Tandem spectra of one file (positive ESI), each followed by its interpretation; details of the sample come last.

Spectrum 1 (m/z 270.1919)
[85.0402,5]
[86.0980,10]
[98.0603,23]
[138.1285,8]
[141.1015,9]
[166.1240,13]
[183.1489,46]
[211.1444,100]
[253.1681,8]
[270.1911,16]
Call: C12H24N5O2+; most likely C12H23N5O2 as [M+H]+. No structure assigned. Likely class: Carboxylic acids and derivatives. Confidence 0.97. tR 1.7 min.
Peaks:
  m/z 85.0402 C3H5N2O+
  m/z 98.0603 C5H8NO+
  m/z 138.1285 C9H16N+
  m/z 141.1015 C7H13N2O+
  m/z 183.1489 C10H19N2O+
  m/z 211.1444 C11H19N2O2+
  m/z 270.1911 C12H24N5O2+ (precursor)
Ranked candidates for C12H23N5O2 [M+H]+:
  cyclo(L-Leu-Arg), CC(C)CC1NC(=O)C(CCCNC(=N)N)NC1=O: 44%
  CCC(C)C1NC(=O)C(CCCNC(=N)N)NC1=O (in silico): 7%
  not listed: 49%

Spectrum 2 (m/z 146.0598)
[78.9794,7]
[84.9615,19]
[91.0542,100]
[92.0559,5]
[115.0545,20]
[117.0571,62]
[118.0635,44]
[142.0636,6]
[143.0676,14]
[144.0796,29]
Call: The ion is C9H8NO+. Likely class: Indoles and derivatives. Possibly formed in the source. Confidence 1.00. tR 1.9 min.
Peaks:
  m/z 91.0542 C7H7+
  m/z 117.0571 C8H7N+•

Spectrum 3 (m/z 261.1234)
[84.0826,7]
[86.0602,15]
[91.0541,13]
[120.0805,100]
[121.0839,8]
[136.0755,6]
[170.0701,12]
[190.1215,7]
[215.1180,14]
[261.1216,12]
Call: C14H17N2O3+; most likely C14H16N2O3 as [M+H]+. No structure assigned. Likely class: Carboxylic acids and derivatives. Confidence 0.94. tR 2.5 min.
Peaks:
  m/z 86.0602 C4H8NO+
  m/z 91.0541 C7H7+
  m/z 120.0805 C8H10N+
  m/z 136.0755 C8H10NO+
  m/z 215.1180 C13H15N2O+
  m/z 261.1216 C14H17N2O3+ (precursor)
Ranked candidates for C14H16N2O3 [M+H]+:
  cyclo(Phe-4-Hyp), O=C1C(Cc2ccccc2)N=C(O)C2CC(O)CN12: 47%
  cyclo(-L-Phe-D-6-Hyp), O=C1C(Cc2ccccc2)N=C(O)C2(O)CCCN12: 16%
  3S-hydroxylcyclo(S-Pro-S-Phe), O=C1NC(Cc2ccccc2)C(=O)N2C(O)CCC12: 4%
  O=C1NC(Cc2ccccc2)C(=O)N2CCC(O)C12: 3%
  not listed: 30%

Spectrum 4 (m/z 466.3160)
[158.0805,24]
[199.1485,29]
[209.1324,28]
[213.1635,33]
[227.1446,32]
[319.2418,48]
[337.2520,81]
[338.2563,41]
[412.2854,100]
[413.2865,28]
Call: Neutral formula C26H43NO6 ([M+H]+); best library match glycocholic acid, SMILES CC(CCC(=O)NCC(=O)O)C1CCC2C3C(O)CC4CC(O)CCC4(C)C3CC(O)C12C. Isomers are not excluded. Compound class: Lipids and lipid-like molecules / Steroids and steroid derivatives. tR 4.2 min.
Peaks:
  m/z 158.0805 C7H12NO3+ (*C(C)CCC(=O)NCC(=O)O)
  m/z 199.1485 C15H19+
  m/z 209.1324 C16H17+
  m/z 213.1635 C16H21+
  m/z 319.2418 C24H31+
  m/z 337.2520 C24H33O+
  m/z 412.2854 C26H38NO3+

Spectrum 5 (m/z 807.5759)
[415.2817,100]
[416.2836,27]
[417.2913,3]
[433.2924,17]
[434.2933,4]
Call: The ion is C48H80NaO8+. Likely class: Steroids and steroid derivatives. Confidence 0.97. tR 5.8 min.
Peaks:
  m/z 415.2817 C24H40NaO4+
  m/z 433.2924 C24H42NaO5+

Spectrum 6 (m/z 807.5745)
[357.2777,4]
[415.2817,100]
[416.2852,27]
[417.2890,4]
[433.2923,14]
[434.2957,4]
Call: The ion is C48H80NaO8+. Likely class: Steroids and steroid derivatives. Confidence 0.97. tR 5.9 min.
Peaks:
  m/z 415.2817 C24H40NaO4+
  m/z 433.2923 C24H42NaO5+

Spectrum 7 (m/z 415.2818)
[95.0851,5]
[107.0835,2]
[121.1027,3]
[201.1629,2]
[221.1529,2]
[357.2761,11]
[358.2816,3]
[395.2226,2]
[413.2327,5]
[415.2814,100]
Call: ChenoDeoxyCholic acid, CC(CCC(=O)O)C1CCC2C3C(O)CC4CC(O)CCC4(C)C3CCC12C or a close isomer (C24H40O4, [M+Na]+). Likely class: Steroids and steroid derivatives. Confidence 0.92. tR 5.9 min.
Peaks:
  m/z 95.0851 C7H11+
  m/z 201.1629 C15H21+
  m/z 221.1529 C14H21O2+
  m/z 357.2761 C22H38NaO2+
  m/z 415.2814 C24H40NaO4+ (precursor)
Ranked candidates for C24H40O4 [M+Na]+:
  Deoxycholic acid, CC(CCC(=O)O)C1CCC2C3CCC4CC(O)CCC4(C)C3CC(O)C12C: 30%
  ChenoDeoxyCholic acid, CC(CCC(=O)O)C1CCC2C3C(O)CC4CC(O)CCC4(C)C3CCC12C: 6%
  CC(CCC(=O)O)C1CCC2C3CCC4CC(O)CCC4(C)C3C(O)CC12C: 5%
  Hyodeoxycholic acid, CC(CCC(=O)O)C1CCC2C3CC(O)C4CC(O)CCC4(C)C3CCC12C: 3%
  not listed: 56%

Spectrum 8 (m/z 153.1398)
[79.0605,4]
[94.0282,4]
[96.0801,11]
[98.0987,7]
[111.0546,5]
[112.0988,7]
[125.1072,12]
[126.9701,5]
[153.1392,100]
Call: The ion is C9H17N2+. Confidence 0.92. tR 6.7 min.
Peaks:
  m/z 96.0801 C6H10N+
  m/z 125.1072 C7H13N2+
  m/z 153.1392 C9H17N2+ (precursor)

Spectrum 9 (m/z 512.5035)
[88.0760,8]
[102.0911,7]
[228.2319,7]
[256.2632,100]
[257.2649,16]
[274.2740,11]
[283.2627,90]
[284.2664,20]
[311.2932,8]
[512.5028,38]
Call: The ion is C32H66NO3+. Confidence 0.99. tR 6.7 min.
Peaks:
  m/z 88.0760 C4H10NO+
  m/z 102.0911 C5H12NO+
  m/z 228.2319 C14H30NO+
  m/z 256.2632 C16H34NO+
  m/z 274.2740 C16H36NO2+
  m/z 283.2627 C18H35O2+
  m/z 311.2932 C20H39O2+
  m/z 512.5028 C32H66NO3+ (precursor)

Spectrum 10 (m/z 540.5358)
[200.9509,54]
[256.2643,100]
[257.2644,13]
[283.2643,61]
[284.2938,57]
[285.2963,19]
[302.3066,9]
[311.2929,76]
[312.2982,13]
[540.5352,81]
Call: The ion is C34H70NO3+. Confidence 0.99. tR 6.9 min.
Peaks:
  m/z 256.2643 C16H34NO+
  m/z 283.2643 C18H35O2+
  m/z 284.2938 C18H38NO+
  m/z 302.3066 C18H40NO2+
  m/z 311.2929 C20H39O2+
  m/z 540.5352 C34H70NO3+ (precursor)

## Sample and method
Instrument: maXis
This injection: method: polar C18 reverse phase, positive ESI, maXis Q-ToF; extract: methanol; run type: medium control; strain: Propionibacterium acnes HL013PA1; time: 72 h anaerobic incubation; medium: fecal culture medium with bile salts
Data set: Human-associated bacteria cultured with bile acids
